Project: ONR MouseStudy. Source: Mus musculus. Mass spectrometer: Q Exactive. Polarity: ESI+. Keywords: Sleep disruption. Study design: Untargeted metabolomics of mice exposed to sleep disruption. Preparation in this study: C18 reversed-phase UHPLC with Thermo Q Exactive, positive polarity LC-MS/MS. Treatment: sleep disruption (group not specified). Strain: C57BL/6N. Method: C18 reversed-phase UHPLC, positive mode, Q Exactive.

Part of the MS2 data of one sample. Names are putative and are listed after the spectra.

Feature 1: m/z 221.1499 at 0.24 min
70.0654 10 C4H8N+ (C5H13NO4 lost)
72.0810 100 C4H10N+ (C5H11NO4 lost)
73.0844 5
84.0809 8 C5H10N+ (C4H11NO4 lost)
90.9767 8
104.1069 7 C5H14NO+ (C4H7NO3 lost)
126.0548 5 C6H8NO2+ (C3H13NO2 lost)
138.0549 5
144.1018 6 C7H14NO2+ (C2H7NO2 lost)
158.0812 4 C7H12NO3+ (C2H9NO lost)
168.1020 16 C9H14NO2+ (2 H2O + NH3 lost)
185.1284 13 C9H17N2O2+ (2 H2O lost)
186.0765 8
186.1124 30 C9H16NO3+ (H2O + NH3 lost)
203.1390 12 C9H19N2O3+ (H2O lost)
204.0869 9
204.1233 20 C9H18NO4+ (NH3 lost)
221.1499 34 precursor
Feature 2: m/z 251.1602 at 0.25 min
72.0810 85 C4H10N+ (C6H13NO5 lost)
84.0809 100 C5H10N+ (C5H13NO5 lost)
104.1070 16 C5H14NO+ (C5H9NO4 lost)
114.8931 17
130.0863 63 C6H12NO2+ (C4H11NO3 lost)
145.0162 11
148.0151 10
149.0112 17
190.0257 13
191.0217 15
198.1123 28 C10H16NO3+ (2 H2O + NH3 lost)
215.1393 17 C10H19N2O3+ (2 H2O lost)
216.0873 22
216.1228 25 C10H18NO4+ (H2O + NH3 lost)
233.1498 12 C10H21N2O4+ (H2O lost)
234.0973 32
234.1326 10 C10H20NO5+ (NH3 lost)
251.1602 57 precursor
Feature 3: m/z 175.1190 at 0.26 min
60.0560 71
70.0654 100 C4H8N+ (C2H7N3O2 lost)
71.0687 4
72.0810 7 C4H10N+ (C2H5N3O2 lost)
87.0441 6
98.0600 7 C5H8NO+ (CH7N3O lost)
112.0868 8 C5H10N3+ (CH5NO2 lost)
113.0709 13 C5H9N2O+ (CH6N2O lost)
114.0549 4
115.0866 8 C5H11N2O+ (CH4N2O lost)
116.0706 76 C5H10NO2+ (*CCCC(N)C(=O)O)
117.0739 4
130.0974 26 C5H12N3O+ (CH3NO lost)
132.0209 23
157.1083 6 C6H13N4O+ (H2O lost)
158.0924 24 C6H12N3O2+ (NH3 lost)
159.0765 22
175.1189 95 precursor
Feature 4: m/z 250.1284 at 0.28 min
72.0810 21 C4H10N+ (C6H10O6 lost)
84.0809 11 C5H10N+ (C5H10O6 lost)
100.0756 9 C5H10NO+ (C5H10O5 lost)
101.0597 7 C5H9O2+ (C5H11NO4 lost)
118.0862 10 C5H12NO2+ (C5H8O4 lost)
130.0862 7 C6H12NO2+ (C4H8O4 lost)
134.0324 19
147.0138 8
150.0914 6 C9H12NO+ (CH8O5 lost)
168.1019 9 C9H14NO2+ (CH6O4 lost)
186.1124 38 C9H16NO3+ (CH2O2 + H2O lost)
189.0243 6
196.0967 17 C10H14NO3+ (3 H2O lost)
204.1231 11 C9H18NO4+ (CH2O2 lost)
214.1073 32 C10H16NO4+ (2 H2O lost)
232.1179 100 C10H18NO5+ (H2O lost)
233.1214 13
250.1290 16 precursor
Feature 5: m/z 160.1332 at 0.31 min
55.0547 8 C4H7+ (C4H11NO2 lost)
59.0496 1
60.0812 28 C3H10N+ (C5H8O2 lost)
70.0654 13 C4H8N+ (C4H10O2 lost)
72.0810 2 C4H10N+ (C4H8O2 lost)
83.0492 5 C5H7O+ (C3H11NO lost)
86.0600 1
96.0807 1
100.0756 1
101.0596 41 C5H9O2+ (C3H9N lost)
102.0631 2
113.0708 7
114.0549 4
114.0912 3 C6H12NO+ (C2H6O lost)
142.0863 1
160.1331 100 precursor
Feature 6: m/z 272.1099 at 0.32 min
70.0654 40 C4H8N+
84.0809 18 C5H10N+ (C5H9NaO6 lost)
85.0285 9 C4H5O2+ (C6H14NNaO4 lost)
87.0441 14 C4H7O2+ (C6H12NNaO4 lost)
97.0284 9 C5H5O2+ (C5H14NNaO4 lost)
110.0712 9
112.0869 8
114.0662 24
116.0706 20 C5H10NO2+ (C5H9NaO4 lost)
122.0594 9 C7H8NO+ (C3H11NaO5 lost)
136.0617 37
175.1190 18
198.9851 12
208.0958 13
213.1231 11
224.0917 16
254.1012 22 C10H17NNaO5+ (H2O lost)
272.1113 100 precursor
Feature 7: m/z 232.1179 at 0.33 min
70.0654 40 C4H8N+ (C6H10O5 lost)
72.0810 48 C4H10N+ (C6H8O5 lost)
84.0809 32 C5H10N+ (C5H8O5 lost)
88.0393 21 C3H6NO2+ (C7H12O3 lost)
116.0705 62 C5H10NO2+ (C5H8O3 lost)
128.0705 16 C6H10NO2+ (C4H8O3 lost)
131.0577 16
132.0657 14 C5H10NO3+ (C5H8O2 lost)
168.1019 28 C9H14NO2+ (CH2O2 + H2O lost)
171.0763 17
172.0965 16 C8H14NO3+ (C2H4O2 lost)
186.1124 90 C9H16NO3+ (CH2O2 lost)
196.0603 33
196.0964 12 C10H14NO3+ (2 H2O lost)
204.1230 13 C9H18NO4+ (CO lost)
214.1071 47 C10H16NO4+ (H2O lost)
215.1042 10
232.1177 100 precursor
Feature 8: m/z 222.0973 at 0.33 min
60.0448 8 C2H6NO+ (C6H10O5 lost)
84.0445 20 C4H6NO+ (C4H10O5 lost)
90.0549 5 C3H8NO2+ (C5H8O4 lost)
96.0443 9 C5H6NO+ (C3H10O5 lost)
97.0284 5 C5H5O2+ (C3H11NO4 lost)
98.0600 11 C5H8NO+ (C3H8O5 lost)
126.0549 57 C6H8NO2+ (C2H8O4 lost)
127.0583 4
138.0549 100 C7H8NO2+ (CH8O4 lost)
139.0584 9
140.0705 8 C7H10NO2+ (CH6O4 lost)
144.0654 43 C6H10NO3+ (C2H6O3 lost)
158.0812 14 C7H12NO3+ (CH2O2 + H2O lost)
168.0655 24 C8H10NO3+ (3 H2O lost)
176.0934 6
186.0760 47 C8H12NO4+ (2 H2O lost)
187.0793 4
204.0866 36 C8H14NO5+ (H2O lost)
Feature 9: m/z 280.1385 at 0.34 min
72.0810 23 C4H10N+
81.0337 10 C5H5O+ (C6H17NO6 lost)
84.0809 18 C5H10N+ (C6H12O7 lost)
97.0284 13 C5H5O2+ (C6H17NO5 lost)
118.0862 23 C5H12NO2+ (C6H10O5 lost)
130.0862 23 C6H12NO2+ (C5H10O5 lost)
150.0914 9 C9H12NO+ (C2H10O6 lost)
180.0654 13 C9H10NO3+ (C2H12O4 lost)
196.0967 26 C10H14NO3+ (CH8O4 lost)
198.1123 9 C10H16NO3+ (CH6O4 lost)
216.1231 47 C10H18NO4+ (CH2O2 + H2O lost)
234.1337 14 C10H20NO5+ (CH2O2 lost)
244.0816 8
244.1178 43 C11H18NO5+ (2 H2O lost)
262.0926 14
262.1281 100 C11H20NO6+ (H2O lost)
263.1315 15
280.1383 14 precursor
Feature 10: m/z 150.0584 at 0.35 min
56.0499 83 C3H6N+ (C2H6O2S lost)
57.0532 3
61.0110 33 C2H5S+ (C3H7NO2 lost)
74.0238 5 C2H4NO2+ (C3H8S lost)
74.0602 9 C3H8NO+ (C2H4OS lost)
87.0262 11 C4H7S+ (CH5NO2 lost)
102.0548 29 C4H8NO2+ (CH4S lost)
104.0526 100 C4H10NS+ (CH2O2 lost)
105.0562 5
133.0314 65 C5H9O2S+ (NH3 lost)
134.0350 4
150.0580 11 precursor
Feature 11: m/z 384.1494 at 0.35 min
70.0654 9 C4H8N+
72.0811 11 C4H10N+
84.0445 11 C4H6NO+
84.0809 25 C5H10N+
110.0713 31
126.0549 54 C6H8NO2+
130.0863 10 C6H12NO2+
138.0550 97 C7H8NO2+
139.0586 8
144.0655 25 C6H10NO3+
150.0582 8
168.0655 42 C8H10NO3+
186.0760 49 C8H12NO4+ (C6H14O7 lost)
204.0867 100 C8H14NO5+ (C6H12O6 lost)
205.0904 9
222.0974 16 C8H16NO6+ (C6H10O5 lost)
320.1972 9
338.2072 11
Feature 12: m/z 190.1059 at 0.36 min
70.0654 8 C4H8N+ (C4H8O4 lost)
72.0810 11 C4H10N+ (C4H6O4 lost)
84.0445 33 C4H6NO+ (C4H10O3 lost)
84.0809 17 C5H10N+ (C3H6O4 lost)
87.0441 8 C4H7O2+ (C4H9NO2 lost)
101.0598 8 C5H9O2+ (C3H7NO2 lost)
102.0550 13 C4H8NO2+ (C4H8O2 lost)
126.0913 29 C7H12NO+ (CH2O2 + H2O lost)
130.0498 100 C5H8NO3+ (C3H8O lost)
130.0862 11 C6H12NO2+ (C2H4O2 lost)
131.0533 7
144.0655 6 C6H10NO3+ (C2H6O lost)
144.1019 25 C7H14NO2+ (CH2O2 lost)
144.1131 9
148.0603 9 C5H10NO4+ (C3H6 lost)
172.0604 6
172.0968 11 C8H14NO3+ (H2O lost)
190.1070 16 precursor

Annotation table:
1 (221.1499): Ion C9H21N2O4+, likely [M+H]+ of C9H20N2O4; structure open.
Structure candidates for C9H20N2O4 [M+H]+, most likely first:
  NCCCCNCC(=O)C(O)C(O)CO (in silico): 0.13
  NCCCCNCC1(O)OCC(O)C1O (in silico): 0.03
  none of these: 0.84
2 (251.1602): Ion C10H23N2O5+, likely [M+H]+ of C10H22N2O5; structure open.
Structure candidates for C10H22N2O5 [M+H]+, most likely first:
  NCCCCNCC(=O)C(O)C(O)C(O)CO (in silico): 0.06
  NCCCCNCC1(O)OCC(O)C(O)C1O (in silico): 0.05
  none of these: 0.89
3 (175.1190): Arginine, C6H14N4O2, [M+H]+, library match (level 2). SMILES N=C(N)NCCCC(N)C(=O)O. (Organic acids and derivatives > Carboxylic acids and derivatives)
4 (250.1284): Ion C10H20NO6+, likely [M+H]+ of C10H19NO6; structure open.
Structure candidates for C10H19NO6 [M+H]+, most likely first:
  CC(C)C(NCC1(O)OCC(O)C1O)C(=O)O (in silico): 0.12
  CC(C)C(NCC(=O)C(O)C(O)CO)C(=O)O: 0.08
  none of these: 0.80
5 (160.1332): The ion is C8H18NO2+.
6 (272.1099): The ion is C10H19NNaO6+. Another ion of the same compound would help confirm this.
7 (232.1179): The ion is C10H18NO5+. Class: Carboxylic acids and derivatives.
8 (222.0973): The ion is C8H16NO6+. Class: Organooxygen compounds.
9 (280.1385): Ion C11H22NO7+, likely [M+H]+ of C11H21NO7; structure open. Class: Carboxylic acids and derivatives.
Structure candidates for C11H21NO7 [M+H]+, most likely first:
  N-(1-Deoxy-1-fructosyl)valine, CC(C)C(NCC1(O)OC(CO)C(O)C1O)C(=O)O: 0.15
  CC(C)C(NCC(=O)C(O)C(O)C(O)CO)C(=O)O: 0.08
  N-(1-deoxy-fructopyranos-1-yl)-valine betaine, CC(C)C(NCC1(O)OCC(O)C(O)C1O)C(=O)O: 0.07
  none of these: 0.70
10 (150.0584): Neutral formula C5H11NO2S ([M+H]+); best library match Methionine, SMILES CSCCC(N)C(=O)O. Class: Organic acids and derivatives > Carboxylic acids and derivatives.
11 (384.1494): [M+H]+ of C14H25NO11: Gal.beta.1-4GlcNAc, CC(=O)NC1C(O)OC(CO)C(OC2OC(CO)C(O)C(O)C2O)C1O, or an isomer much like it. Class: Organooxygen compounds.
Structure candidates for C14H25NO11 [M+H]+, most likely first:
  Gal.beta.1-4GlcNAc, CC(=O)NC1C(O)OC(CO)C(OC2OC(CO)C(O)C(O)C2O)C1O: 0.26
  Glycan Lacto-N-biose, CC(=O)NC1C(O)OC(CO)C(O)C1OC1OC(CO)C(O)C(O)C1O: 0.14
  beta-Galp-(1->6)-GlcNAcp, CC(=O)NC1C(O)OC(COC2OC(CO)C(O)C(O)C2O)C(O)C1O: 0.07
  beta-GalpNAc-(1->2)-Galp, CC(=O)NC1C(OC2C(O)OC(CO)C(O)C2O)OC(CO)C(O)C1O: 0.03
  none of these: 0.50
12 (190.1059): The ion is C8H16NO4+. Class: Carboxylic acids and derivatives.
